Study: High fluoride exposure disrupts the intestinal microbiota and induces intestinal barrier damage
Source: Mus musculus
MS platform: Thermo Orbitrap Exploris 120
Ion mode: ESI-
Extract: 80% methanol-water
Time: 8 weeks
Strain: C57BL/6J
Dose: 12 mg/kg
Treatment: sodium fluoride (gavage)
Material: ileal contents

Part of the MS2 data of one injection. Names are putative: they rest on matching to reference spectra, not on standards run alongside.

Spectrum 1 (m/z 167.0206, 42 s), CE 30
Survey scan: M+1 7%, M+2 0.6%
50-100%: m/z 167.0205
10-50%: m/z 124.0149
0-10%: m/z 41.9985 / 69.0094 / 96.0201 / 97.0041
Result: The ion is C5H3N4O3-. Likely class: Imidazopyrimidines.
Peak assignments: 167.0205: C5H3N4O3- (precursor); 124.0149: C4H2N3O2- (HNCO lost); 96.0201: C3H2N3O- (C2HNO2 lost); 41.9985: CNO- (C4H3N3O2 lost)

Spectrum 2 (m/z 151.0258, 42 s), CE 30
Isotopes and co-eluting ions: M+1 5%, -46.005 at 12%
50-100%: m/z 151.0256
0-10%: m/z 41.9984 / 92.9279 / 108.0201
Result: The ion is C5H3N4O2-.
Peak assignments: 151.0256: C5H3N4O2- (precursor); 108.0201: C4H2N3O- (HNCO lost); 41.9984: CNO- (C4H3N3O lost)

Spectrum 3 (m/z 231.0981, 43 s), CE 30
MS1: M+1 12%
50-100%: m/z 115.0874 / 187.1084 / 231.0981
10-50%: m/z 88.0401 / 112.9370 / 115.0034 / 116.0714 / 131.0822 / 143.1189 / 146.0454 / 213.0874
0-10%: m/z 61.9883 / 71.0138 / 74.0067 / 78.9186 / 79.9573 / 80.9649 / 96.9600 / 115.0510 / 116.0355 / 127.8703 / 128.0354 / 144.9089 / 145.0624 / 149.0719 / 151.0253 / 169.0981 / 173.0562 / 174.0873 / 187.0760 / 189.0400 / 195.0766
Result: The ion is C9H15N2O5-. Likely class: Carboxylic acids and derivatives.
Peak assignments: 231.0981: C9H15N2O5- (precursor); 213.0874: C9H13N2O4- (H2O lost); 187.1084: C8H15N2O3- (CO2 lost); 169.0981: C8H13N2O2- (CH2O3 lost); 146.0454: C5H8NO4- (C4H7NO lost); 143.1189: C7H15N2O- (C2O4 lost); 131.0822: C5H11N2O2- (C4H4O3 lost); 116.0714: C5H10NO2- (C4H5NO3 lost); 115.0874: C5H11N2O- (C4H4O4 lost); 115.0034: C4H3O4- (C5H12N2O lost); 88.0401: C3H6NO2- (C6H9NO3 lost); 71.0138: C3H3O2- (C6H12N2O3 lost)

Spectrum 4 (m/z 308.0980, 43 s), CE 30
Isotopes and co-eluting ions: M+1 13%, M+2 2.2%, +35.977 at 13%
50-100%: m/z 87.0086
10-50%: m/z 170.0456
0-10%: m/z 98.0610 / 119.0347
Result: N-acetylneuraminate, C11H19NO9, [M-H]-, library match (level 2). SMILES CC(=O)NC1C(O)CC(O)(C(=O)O)OC1C(O)C(O)CO Ambiguous: Aceneuramic acid (CC(=O)NC(C(O)CC(=O)C(=O)O)C(O)C(O)C(O)CO) fits too.
Peak assignments: 170.0456: C7H8NO4- (C4H10O5 lost); 119.0347: C4H7O4- (C7H11NO5 lost); 98.0610: C5H8NO-; 87.0086: C3H3O3-

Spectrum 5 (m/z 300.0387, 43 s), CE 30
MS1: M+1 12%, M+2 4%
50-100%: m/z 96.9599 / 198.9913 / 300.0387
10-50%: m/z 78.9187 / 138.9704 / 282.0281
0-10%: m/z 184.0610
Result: The ion is C8H14NO9S-.
Peak assignments: 300.0387: C8H14NO9S- (precursor); 282.0281: C8H12NO8S- (H2O lost); 198.9913: C4H7O7S- (C4H7NO2 lost); 138.9704: C2H3O5S- (C6H11NO4 lost); 96.9599: HO4S-

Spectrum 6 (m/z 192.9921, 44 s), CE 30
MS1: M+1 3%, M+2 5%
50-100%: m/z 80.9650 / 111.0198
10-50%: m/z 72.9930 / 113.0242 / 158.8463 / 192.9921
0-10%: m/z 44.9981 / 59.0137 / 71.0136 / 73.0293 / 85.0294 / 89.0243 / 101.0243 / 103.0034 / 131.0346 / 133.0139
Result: The ion is C4H5N2O5S-.
Peak assignments: 192.9921: C4H5N2O5S- (precursor); 133.0139: C4H5O5- (N2S lost); 111.0198: C4H3N2O2- (H2O3S lost); 103.0034: C3H3O4- (CH2N2OS lost); 101.0243: C4H5O3- (N2O2S lost); 89.0243: C3H5O3- (CN2O2S lost); 80.9650: HO3S- (C4H4N2O2 lost); 72.9930: C2HO3- (C2H4N2O2S lost); 59.0137: C2H3O2- (C2H2N2O3S lost)

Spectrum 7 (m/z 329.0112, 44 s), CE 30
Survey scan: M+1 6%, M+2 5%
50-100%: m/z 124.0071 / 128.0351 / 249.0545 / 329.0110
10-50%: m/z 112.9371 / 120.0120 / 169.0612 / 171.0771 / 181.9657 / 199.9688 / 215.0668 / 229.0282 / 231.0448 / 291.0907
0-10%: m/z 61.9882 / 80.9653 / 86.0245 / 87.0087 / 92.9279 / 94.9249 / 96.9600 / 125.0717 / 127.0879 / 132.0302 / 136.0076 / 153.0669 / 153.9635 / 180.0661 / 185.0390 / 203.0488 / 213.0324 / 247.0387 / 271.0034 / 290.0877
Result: Likely formula C8H14N2O8S2 ([M-H]-, ion C8H13N2O8S2-). Likely class: Carboxylic acids and derivatives.
Candidates for C8H14N2O8S2 [M-H]-, with the chance of each: 22% NC(CCC(=O)NC(CSS(=O)(=O)O)C(=O)O)C(=O)O (in silico); 3% NC(CSS(=O)(=O)O)C(=O)NC(CCC(=O)O)C(=O)O; 75% something else
Peak assignments: 329.0110: C8H13N2O8S2- (precursor); 249.0545: C8H13N2O5S- (SO3 lost); 231.0448: C8H11N2O4S- (H2O4S lost); 229.0282: C8H9N2O4S- (H4O4S lost); 215.0668: C8H11N2O5- (H2O3S2 lost); 203.0488: C7H11N2O3S- (CH2O5S lost); 199.9688: C3H6NO5S2- (C5H7NO3 lost); 185.0390: C7H9N2O2S- (CH4O6S lost); 171.0771: C7H11N2O3- (CH2O5S2 lost); 169.0612: C7H9N2O3- (CH4O5S2 lost); 153.0669: C7H9N2O2- (CH4O6S2 lost); 136.0076: C3H6NO3S- (C5H7NO5S lost); 132.0302: C4H6NO4- (C4H7NO4S2 lost); 128.0351: C5H6NO3-; 127.0879: C6H11N2O-; 125.0717: C6H9N2O-; 124.0071: C2H6NO3S-; 120.0120: C3H6NO2S-; 112.9371: HO3S2-; 96.9600: HO4S-; 87.0087: C3H3O3-; 86.0245: C3H4NO2-

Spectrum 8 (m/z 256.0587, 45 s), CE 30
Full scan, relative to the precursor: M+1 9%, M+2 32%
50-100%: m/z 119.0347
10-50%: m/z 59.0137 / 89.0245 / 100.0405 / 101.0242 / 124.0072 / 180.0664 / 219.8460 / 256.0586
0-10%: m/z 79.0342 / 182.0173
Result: [M+Cl]- of N-acetylglucosamine (C8H15NO6); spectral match. O1C(O)C(NC(C)=O)C(O)C(O)C1CO Ambiguous: N-Acetyl-D-Mannosamine (CC(=O)NC(C=O)C(O)C(O)C(O)CO) fits too.
Peak assignments: 256.0586: C8H15ClNO6- (precursor); 119.0347: C4H7O4- (C4H8ClNO2 lost); 101.0242: C4H5O3- (C4H10ClNO3 lost); 100.0405: C4H6NO2- (C4H9ClO4 lost); 89.0245: C3H5O3- (C5H10ClNO3 lost); 59.0137: C2H3O2- (C6H12ClNO4 lost)

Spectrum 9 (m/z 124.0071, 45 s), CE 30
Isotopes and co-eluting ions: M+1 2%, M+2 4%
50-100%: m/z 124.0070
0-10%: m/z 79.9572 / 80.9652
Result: C2H7NO3S, seen as [M-H]-; assigned to Taurine, NCCS(=O)(=O)O.
Candidates for C2H7NO3S [M-H]-, with the chance of each: 97% Taurine, NCCS(=O)(=O)O; 3% something else
Peak assignments: 124.0070: C2H6NO3S- (precursor); 80.9652: HO3S- (C2H5N lost)

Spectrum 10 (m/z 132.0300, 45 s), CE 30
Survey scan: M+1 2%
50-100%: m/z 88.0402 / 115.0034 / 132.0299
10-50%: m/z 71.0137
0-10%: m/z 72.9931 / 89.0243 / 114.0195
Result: The ion is C4H6NO4-.
Peak assignments: 132.0299: C4H6NO4- (precursor); 115.0034: C4H3O4- (NH3 lost); 114.0195: C4H4NO3- (H2O lost); 88.0402: C3H6NO2- (CO2 lost); 72.9931: C2HO3- (C2H5NO lost); 71.0137: C3H3O2- (CH3NO2 lost)

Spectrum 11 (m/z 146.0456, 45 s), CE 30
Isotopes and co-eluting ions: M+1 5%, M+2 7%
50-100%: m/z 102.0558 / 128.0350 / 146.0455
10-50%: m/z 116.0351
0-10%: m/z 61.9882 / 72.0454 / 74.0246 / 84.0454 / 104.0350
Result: The ion is C5H8NO4-. Likely class: Carboxylic acids and derivatives.
Peak assignments: 146.0455: C5H8NO4- (precursor); 128.0350: C5H6NO3- (H2O lost); 116.0351: C4H6NO3- (CH2O lost); 102.0558: C4H8NO2- (CO2 lost); 84.0454: C4H6NO- (CH2O3 lost); 74.0246: C2H4NO2- (C3H4O2 lost)

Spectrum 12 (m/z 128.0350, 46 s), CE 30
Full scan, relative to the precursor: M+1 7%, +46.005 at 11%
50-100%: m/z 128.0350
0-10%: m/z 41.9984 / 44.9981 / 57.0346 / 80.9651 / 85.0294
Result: The ion is C5H6NO3-.
Peak assignments: 128.0350: C5H6NO3- (precursor); 85.0294: C4H5O2- (HNCO lost); 57.0346: C3H5O- (C2HNO2 lost); 44.9981: CHO2- (C4H5NO lost); 41.9984: CNO- (C4H6O2 lost)

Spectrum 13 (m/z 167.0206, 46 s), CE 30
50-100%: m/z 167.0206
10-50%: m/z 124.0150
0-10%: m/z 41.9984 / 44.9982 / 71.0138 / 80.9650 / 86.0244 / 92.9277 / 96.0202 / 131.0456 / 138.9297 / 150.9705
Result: C5H4N4O3, seen as [M-H]-; assigned to Uric acid, O=c1[nH]c(=O)c2[nH]c(O)nc2[nH]1. Likely class: Imidazopyrimidines.
Candidates for C5H4N4O3 [M-H]-, with the chance of each: 92% Uric acid, O=c1[nH]c(=O)c2[nH]c(O)nc2[nH]1; 8% something else
Peak assignments: 167.0206: C5H3N4O3- (precursor); 124.0150: C4H2N3O2- (HNCO lost); 96.0202: C3H2N3O- (C2HNO2 lost); 41.9984: CNO- cyanate

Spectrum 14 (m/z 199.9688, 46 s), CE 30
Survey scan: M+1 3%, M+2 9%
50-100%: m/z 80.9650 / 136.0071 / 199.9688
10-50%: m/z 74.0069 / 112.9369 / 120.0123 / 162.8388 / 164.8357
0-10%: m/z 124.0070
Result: Neutral formula C3H7NO5S2 ([M-H]-); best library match Cysteine-S-sulfate, SMILES NC(CSS(=O)(=O)O)C(=O)O.
Peak assignments: 199.9688: C3H6NO5S2- (precursor); 136.0071: C3H6NO3S- (O2S lost); 120.0123: C3H6NO2S- (SO3 lost); 112.9369: HO3S2- (C3H5NO2 lost); 80.9650: HO3S- (C3H5NO2S lost); 74.0069: C2H4NS- (CH2O5S lost)

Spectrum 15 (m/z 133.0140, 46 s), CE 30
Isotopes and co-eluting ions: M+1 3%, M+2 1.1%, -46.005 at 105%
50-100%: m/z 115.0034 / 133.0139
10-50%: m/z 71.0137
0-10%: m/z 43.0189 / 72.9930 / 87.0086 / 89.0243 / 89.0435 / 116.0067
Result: Level 2: Malic acid | C4H6O5 | [M-H]- | O=C(O)CC(O)C(=O)O.
Peak assignments: 133.0139: C4H5O5- (precursor); 115.0034: C4H3O4- (H2O lost); 89.0243: C3H5O3- (CO2 lost); 87.0086: C3H3O3- (CH2O2 lost); 72.9930: C2HO3- (C2H4O2 lost); 71.0137: C3H3O2- (CH2O3 lost); 43.0189: C2H3O- (C2H2O4 lost)

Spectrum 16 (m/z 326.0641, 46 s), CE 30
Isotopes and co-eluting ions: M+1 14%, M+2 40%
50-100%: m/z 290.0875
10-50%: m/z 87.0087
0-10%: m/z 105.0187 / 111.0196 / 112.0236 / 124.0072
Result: Likely formula C11H17NO8 ([M+Cl]-, ion C11H17ClNO8-).
Candidates for C11H17NO8 [M+Cl]-, with the chance of each: 47% 5-N-Acetyl-2-deoxy-2,3-didehydro-neuraminic acid, CC(=O)NC1C(O)C=C(C(=O)O)OC1C(O)C(O)CO; 13% N-acetyl-2,7-anhydro-alpha-neuraminic acid, CC(=O)NC1C(O)CC2(C(=O)O)OC(C(O)CO)C1O2; 7% CC(=O)NC1C2CC(O)(C(=O)O)OC1C(O)C(CO)O2; 4% CC(=O)NC1C(O)CC2(O)OC1C(C(O)CO)OC2=O; 29% something else
Peak assignments: 290.0875: C11H16NO8- (HCl lost); 105.0187: C3H5O4-; 87.0087: C3H3O3-

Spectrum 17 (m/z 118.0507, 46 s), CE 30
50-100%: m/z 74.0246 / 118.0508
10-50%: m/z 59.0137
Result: The ion is C4H8NO3-.
Peak assignments: 118.0508: C4H8NO3- (precursor); 74.0246: C2H4NO2- (C2H4O lost); 59.0137: C2H3O2- (C2H5NO lost)

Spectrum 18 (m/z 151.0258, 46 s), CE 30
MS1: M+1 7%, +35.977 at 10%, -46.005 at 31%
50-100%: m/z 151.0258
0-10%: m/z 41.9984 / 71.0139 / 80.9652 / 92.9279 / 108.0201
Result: The ion is C5H3N4O2-.
Peak assignments: 151.0258: C5H3N4O2- (precursor); 108.0201: C4H2N3O- (HNCO lost); 41.9984: CNO- (C4H3N3O lost)
